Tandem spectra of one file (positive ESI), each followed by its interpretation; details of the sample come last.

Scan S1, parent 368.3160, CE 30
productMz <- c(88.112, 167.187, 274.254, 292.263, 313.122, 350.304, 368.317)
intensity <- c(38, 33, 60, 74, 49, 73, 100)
annotation <- c("C5H14N+", NA, NA, "C19H34NO+ (C3H8O2 lost)", NA, "C22H40NO2+ (H2O lost)", "C22H42NO3+ precursor")
Interpretation: Ion formula C22H42NO3+; adduct and structure open. Retention 1.4 min.

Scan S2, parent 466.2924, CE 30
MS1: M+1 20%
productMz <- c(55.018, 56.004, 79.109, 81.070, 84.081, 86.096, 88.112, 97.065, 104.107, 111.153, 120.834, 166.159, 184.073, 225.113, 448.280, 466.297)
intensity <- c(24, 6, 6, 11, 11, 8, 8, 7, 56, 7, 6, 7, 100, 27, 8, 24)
annotation <- c("C3H3O+", NA, NA, "C6H9+", "C5H10N+", "C5H12N+", "C5H14N+", "C6H9O+", "C5H14NO+", NA, NA, "C11H20N+", "C5H15NO4P+", "C12H17O4+", NA, "C22H45NO7P+ precursor")
Interpretation: LPC 14:1, C22H44NO7P, [M+H]+; lysophosphatidylcholine by its class-specific fragments. Retention 1.5 min.

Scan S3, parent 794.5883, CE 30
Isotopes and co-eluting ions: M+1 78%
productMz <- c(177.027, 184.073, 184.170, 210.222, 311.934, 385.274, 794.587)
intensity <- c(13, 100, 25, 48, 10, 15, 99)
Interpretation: Unassigned. Retention 1.5 min.

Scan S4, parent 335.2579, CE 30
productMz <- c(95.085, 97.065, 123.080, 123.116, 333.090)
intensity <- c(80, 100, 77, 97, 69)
annotation <- c("C7H11+", "C6H9O+", "C8H11O+", "C9H15+", NA)
Interpretation: Ion formula C21H35O3+; adduct and structure open. Retention 1.5 min.

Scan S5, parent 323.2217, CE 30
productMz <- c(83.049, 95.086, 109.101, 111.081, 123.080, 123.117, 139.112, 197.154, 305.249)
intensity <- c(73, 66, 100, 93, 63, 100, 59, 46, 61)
annotation <- c("C5H7O+", "C7H11+", "C8H13+", "C7H11O+", "C8H11O+", "C9H15+", "C9H15O+", "C12H21O2+", NA)
Interpretation: Ion formula C19H31O4+; adduct and structure open. Retention 1.5 min.

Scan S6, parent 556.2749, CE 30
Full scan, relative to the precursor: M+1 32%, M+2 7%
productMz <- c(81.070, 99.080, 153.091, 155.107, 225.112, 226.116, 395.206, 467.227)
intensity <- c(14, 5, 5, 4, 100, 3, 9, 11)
annotation <- c("C6H9+", "C6H11O+", "C9H13O2+", "C9H15O2+", "C12H17O4+", NA, "C21H31O7+", "C24H35O9+ (C3H7NO2 lost)")
Interpretation: C27H42NO11+; most likely C27H38O11 as [M+NH4]+. No structure assigned. Retention 1.5 min.
Possible structures for C27H38O11 [M+NH4]+ (probability): C=CC(=O)OCC(CC)(COCCC(=O)OCC(CC)(COC(=O)C=C)COC(=O)C=C)COC(=O)C=C (0.46); C=CC(=O)OCCC(=O)OCC(CC)(COCC(CC)(COC(=O)C=C)COC(=O)C=C)COC(=O)C=C (in silico) (0.04); something else (0.50)

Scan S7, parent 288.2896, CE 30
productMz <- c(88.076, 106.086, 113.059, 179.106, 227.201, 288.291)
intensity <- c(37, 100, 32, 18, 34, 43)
annotation <- c("C4H10NO+", "C4H12NO2+", NA, NA, NA, "C17H38NO2+ precursor")
Interpretation: Ion formula C17H38NO2+; adduct and structure open. Retention 1.6 min.
Possible structures for C17H34O2 [M+NH4]+ (probability): Methyl hexadecanoate, CCCCCCCCCCCCCCCC(=O)OC (0.30); FA 17:0, CCCCCCCCCCCCCCCCC(=O)O (0.25); something else (0.45)

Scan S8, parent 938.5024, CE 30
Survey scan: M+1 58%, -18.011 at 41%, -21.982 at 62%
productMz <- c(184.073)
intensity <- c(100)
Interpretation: No confident match or formula. Retention 1.7 min.

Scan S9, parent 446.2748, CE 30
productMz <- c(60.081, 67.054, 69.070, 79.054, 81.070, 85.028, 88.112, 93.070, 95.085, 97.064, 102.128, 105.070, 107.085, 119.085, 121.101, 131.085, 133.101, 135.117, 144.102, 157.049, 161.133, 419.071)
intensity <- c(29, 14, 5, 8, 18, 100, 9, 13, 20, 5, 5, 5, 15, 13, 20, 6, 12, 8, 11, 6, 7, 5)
annotation <- c("C3H10N+", "C5H7+", "C5H9+", "C6H7+", "C6H9+", "C4H5O2+", "C5H14N+", "C7H9+", "C7H11+", "C6H9O+", "C6H16N+", "C8H9+", "C8H11+", "C9H11+", "C9H13+", "C10H11+", "C10H13+", "C10H15+", "C7H14NO2+", "C7H9O4+", "C12H17+", NA)
Interpretation: C22H40NO8+; most likely C22H39NO8 as [M+H]+. No structure assigned. Likely class: Fatty Acyls. Retention 1.8 min.

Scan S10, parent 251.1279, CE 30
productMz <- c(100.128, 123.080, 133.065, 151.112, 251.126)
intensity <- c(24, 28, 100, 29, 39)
annotation <- c(NA, "C8H11O+", "C9H9O+", "C10H15O+", "C14H19O4+ precursor")
Interpretation: Ion formula C14H19O4+; adduct and structure open. Retention 1.8 min.

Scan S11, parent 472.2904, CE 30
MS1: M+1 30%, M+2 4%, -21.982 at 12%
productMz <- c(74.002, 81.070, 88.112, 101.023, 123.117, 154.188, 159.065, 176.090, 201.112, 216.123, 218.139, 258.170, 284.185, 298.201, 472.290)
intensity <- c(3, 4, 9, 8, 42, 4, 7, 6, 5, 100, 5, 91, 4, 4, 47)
annotation <- c(NA, "C6H9+", NA, "C4H5O3+", "C9H15+", NA, "C7H11O4+", "C7H14NO4+", "C10H17O4+", "C10H18NO4+", "C10H20NO4+", "C13H24NO4+", NA, "C16H28NO4+", "C24H42NO8+ precursor")
Interpretation: Level 4: C24H42NO8+. Retention 1.8 min.

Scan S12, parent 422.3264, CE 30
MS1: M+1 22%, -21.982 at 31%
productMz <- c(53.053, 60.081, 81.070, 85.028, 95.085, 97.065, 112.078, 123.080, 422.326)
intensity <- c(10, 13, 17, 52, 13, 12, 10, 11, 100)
annotation <- c(NA, "C3H10N+", "C6H9+", "C4H5O2+", "C7H11+", "C6H9O+", NA, "C8H11O+", "C25H44NO4+ precursor")
Interpretation: Ion formula C25H44NO4+; adduct and structure open. Likely class: Fatty Acyls. Retention 1.9 min.

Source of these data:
Source: Caenorhabditis elegans
Mass spectrometer: Thermo Orbitrap ID-X Tribrid
Study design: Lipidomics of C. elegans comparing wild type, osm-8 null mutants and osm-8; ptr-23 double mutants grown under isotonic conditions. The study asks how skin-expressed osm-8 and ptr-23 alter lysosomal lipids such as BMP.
Material: whole worms (day 1 adults)
Medium: NGM plates with OP50, 51 mM NaCl
Genotype: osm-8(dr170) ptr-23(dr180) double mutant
Time: day 1 adult
Method: positive mode lipidomics, C18
Title: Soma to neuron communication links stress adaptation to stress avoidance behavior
